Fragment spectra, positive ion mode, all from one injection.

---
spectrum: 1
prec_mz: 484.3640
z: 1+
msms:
  413.305: 999  # C27H41O3+ loss of H9NO3
  109.101: 725  # C8H13+
  395.295: 578  # C27H39O2+ loss of H11NO4
  431.316: 534  # C27H43O4+ loss of 2 H2O + NH3
  81.070: 481  # C6H9+
  95.086: 475  # C7H11+
  107.086: 426  # C8H11+
  145.101: 401  # C11H13+
  377.284: 396
  121.101: 378
  159.117: 351  # C12H15+
  119.086: 326  # C9H11+
  180.102: 302  # C10H14NO2+
  147.117: 286  # C11H15+
ID: Composition C27H50NO6+; not identified further. Class: Steroids and steroid derivatives. Estimated probability 1.00. tR 3.6 min.

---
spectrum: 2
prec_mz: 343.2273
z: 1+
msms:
  325.216: 999  # C22H29O2+ loss of H2O
  297.220: 987  # C21H29O+ loss of CH2O2
  269.190: 857  # C19H25O+ loss of C3H6O2
  343.227: 754  # C22H31O3+ precursor
  121.101: 485
  251.179: 449  # C19H23+ loss of C3H8O3
  147.117: 421  # C11H15+
  159.117: 414  # C12H15+
  145.101: 373  # C11H13+
  107.085: 337  # C8H11+
  81.070: 332  # C6H9+
  135.117: 327  # C10H15+
  157.101: 293  # C12H13+
  326.219: 290
ID: Composition C22H31O3+; not identified further. Estimated probability 1.00. tR 3.7 min.

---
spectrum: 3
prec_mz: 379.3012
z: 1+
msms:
  379.299: 999  # C27H39O+ precursor
  109.101: 374  # C8H13+
  81.070: 292  # C6H9+
  83.086: 288  # C6H11+
  95.085: 270  # C7H11+
  159.117: 259  # C12H15+
  126.091: 255
  145.101: 246  # C11H13+
  121.101: 224
  107.086: 221  # C8H11+
  361.287: 193  # C27H37+ loss of H2O
  171.117: 189  # C13H15+
  105.070: 183  # C8H9+
  253.196: 182  # C19H25+
ID: Composition C27H39O+; not identified further. Possibly formed in the source. Estimated probability 0.93. tR 3.9 min.

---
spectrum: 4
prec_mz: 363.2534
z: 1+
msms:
  345.243: 999  # C22H33O3+ loss of H2O
  327.232: 547  # C22H31O2+ loss of 2 H2O
  253.195: 401  # C19H25+
  159.117: 377  # C12H15+
  346.246: 269
  271.205: 198  # C19H27O+ loss of C3H8O3
  133.101: 158
  328.235: 154
  121.101: 130
  147.117: 126  # C11H15+
  105.070: 120  # C8H9+
  161.132: 120  # C12H17+
  309.220: 115
  283.169: 112
ID: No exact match. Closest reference: Varanic acid, CC(CCC(O)C(C)C(=O)O)C1CCC2C3C(O)CC4CC(O)CCC4(C)C3CC(O)C12C ([M+H-2H2O]+ 431.3156), shifted by -68.0626 (-C5H8). 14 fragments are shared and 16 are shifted. That gives C22H35O4+. The scaffold is a hypothesis. tR 3.9 min.

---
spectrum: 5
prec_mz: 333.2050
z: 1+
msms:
  315.196: 999  # C20H27O3+ loss of H2O
  269.190: 839  # C19H25O+ loss of CH2O2 + H2O
  333.206: 705  # C20H29O4+ precursor
  287.200: 499  # C19H27O2+ loss of CH2O2
  121.101: 476
  147.080: 396  # C10H11O+
  95.085: 347  # C7H11+
  145.101: 316  # C11H13+
  109.101: 314  # C8H13+
  81.070: 298  # C6H9+
  107.085: 272  # C8H11+
  316.199: 261
  149.096: 251  # C10H13O+
  147.117: 231  # C11H15+
ID: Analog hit: 12,15-dihydroxy-7-methyl-8-oxabicyclo[11.3.0]hexadeca-2,10-dien-9-one | CC1CCCC=CC2CC(O)CC2C(O)C=CC(=O)O1 | [M+H-H2O]+ | delta +70.0419 | +C4H6O. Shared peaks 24, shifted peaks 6. Ion formula C20H29O4+. The formula is firmer than the structure. tR 4.1 min.

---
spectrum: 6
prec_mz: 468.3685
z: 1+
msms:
  397.310: 999  # C27H41O2+ loss of H9NO3
  379.300: 888  # C27H39O+ loss of H11NO4
  109.101: 741  # C8H13+
  415.321: 533  # C27H43O3+ loss of 2 H2O + NH3
  81.070: 469  # C6H9+
  145.101: 448  # C11H13+
  95.086: 402  # C7H11+
  121.101: 350
  159.117: 332  # C12H15+
  107.085: 323  # C8H11+
  380.303: 319
  297.221: 305
  171.117: 303  # C13H15+
  398.313: 294
ID: Ion C27H50NO5+, likely [M+NH4]+ of C27H46O5; structure open. Class: Steroids and steroid derivatives. Estimated probability 0.93. tR 4.1 min.

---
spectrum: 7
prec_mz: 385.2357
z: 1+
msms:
  385.237: 999  # C24H33O4+ precursor
  367.227: 550  # C24H31O3+ loss of H2O
  349.217: 146  # C24H29O2+ loss of 2 H2O
  368.229: 142
  173.096: 134  # C12H13O+
  321.221: 130  # C23H29O+ loss of CH2O2 + H2O
  95.085: 126  # C7H11+
  201.127: 118  # C14H17O+
  339.232: 106  # C23H31O2+ loss of CH2O2
  171.117: 94  # C13H15+
  81.070: 84
  107.085: 79  # C8H11+
  121.101: 78
  93.070: 76
ID: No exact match. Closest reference: 3-alpha-7-beta-12-keto, CC(CCC(=O)O)C1CCC2C3C(O)CC4CC(O)CCC4(C)C3CC(=O)C12C ([M+H-2H2O]+ 371.2581), shifted by +13.9793 (+O -H2). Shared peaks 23, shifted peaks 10. Ion formula C24H33O4+. The link is tentative. tR 4.3 min.

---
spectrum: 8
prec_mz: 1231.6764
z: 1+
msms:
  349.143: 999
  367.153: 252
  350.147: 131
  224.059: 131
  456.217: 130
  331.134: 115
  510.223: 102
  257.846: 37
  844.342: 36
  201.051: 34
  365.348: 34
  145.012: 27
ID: No annotation. tR 4.5 min.

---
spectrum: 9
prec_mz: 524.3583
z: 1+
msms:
  453.299: 999  # C29H41O4+ loss of H9NO3
  454.303: 315
  471.310: 210  # C29H43O5+ loss of 2 H2O + NH3
  159.117: 197  # C12H15+
  145.101: 182  # C11H13+
  109.101: 180  # C8H13+
  95.085: 173  # C7H11+
  81.070: 162  # C6H9+
  107.086: 158  # C8H11+
  121.101: 137
  147.117: 123  # C11H15+
  119.086: 122  # C9H11+
  199.148: 121  # C15H19+
  133.101: 112
ID: Ion C29H50NO7+, likely [M+NH4]+ of C29H46O7; structure open. Class: Steroids and steroid derivatives. Estimated probability 0.92. tR 4.5 min.

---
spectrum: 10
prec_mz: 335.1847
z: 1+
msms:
  165.091: 999  # C10H13O2+
  261.148: 652  # C16H21O3+ loss of C3H6O2
  243.138: 513  # C16H19O2+ loss of C3H8O3
  289.216: 280
  95.086: 209  # C7H11+
  203.106: 207  # C13H15O2+
  317.175: 204  # C19H25O4+ loss of H2O
  271.205: 148
  81.070: 145  # C6H9+
  177.091: 131  # C11H13O2+
  299.164: 131  # C19H23O3+ loss of 2 H2O
  262.151: 131
  109.101: 119  # C8H13+
  205.086: 118  # C12H13O3+
ID: Composition C19H27O5+; not identified further. Class: Benzopyrans. Estimated probability 0.99. tR 4.8 min.

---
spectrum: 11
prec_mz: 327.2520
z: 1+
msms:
  295.226: 999  # C18H31O3+ loss of CH4O
  277.216: 529  # C18H29O2+ loss of CH6O2
  327.250: 411  # C19H35O4+ precursor
  296.229: 210
  278.219: 106
  71.086: 96  # C5H11+
  151.112: 92  # C10H15O+
  99.080: 74  # C6H11O+
  95.086: 74  # C7H11+
  309.241: 73  # C19H33O3+ loss of H2O
  81.070: 63  # C6H9+
  93.070: 59  # C7H9+
  121.101: 55
  67.055: 51  # C5H7+
ID: Ion C19H35O4+, likely [M+H]+ of C19H34O4; structure open. Class: Fatty Acyls. Estimated probability 0.96. tR 5.4 min.
Ranked candidates for C19H34O4 [M+H]+: 22% methyl 9,12-dioxooctadecanoate, CCCCCCC(=O)CCC(=O)CCCCCCCC(=O)OC; 3% methyl 8,11-dioxooctadecanoate, CCCCCCCC(=O)CCC(=O)CCCCCCC(=O)OC; 75% something else

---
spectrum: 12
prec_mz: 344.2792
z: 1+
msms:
  295.226: 999  # C18H31O3+ loss of CH7NO
  277.216: 411  # C18H29O2+ loss of CH9NO2
  296.229: 222
  309.242: 132  # C19H33O3+ loss of H2O + NH3
  278.219: 88
  95.085: 58  # C7H11+
  81.070: 51  # C6H9+
  151.112: 50  # C10H15O+
  71.086: 49  # C5H11+
  99.080: 42  # C6H11O+
  121.101: 40
  109.101: 40
  93.070: 40
  106.086: 39
ID: Ion C19H38NO4+, likely [M+NH4]+ of C19H34O4; structure open. Class: Fatty Acyls. Estimated probability 0.94. tR 5.4 min.

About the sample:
Source: Rattus norvegicus
Acquired on: Q Exactive
Preparation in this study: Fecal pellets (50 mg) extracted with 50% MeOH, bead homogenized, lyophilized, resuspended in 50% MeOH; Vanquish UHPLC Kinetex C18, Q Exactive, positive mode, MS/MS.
Material: feces
Data set: ONR RatStudy
Tags: Sleep Deprivation
Accession: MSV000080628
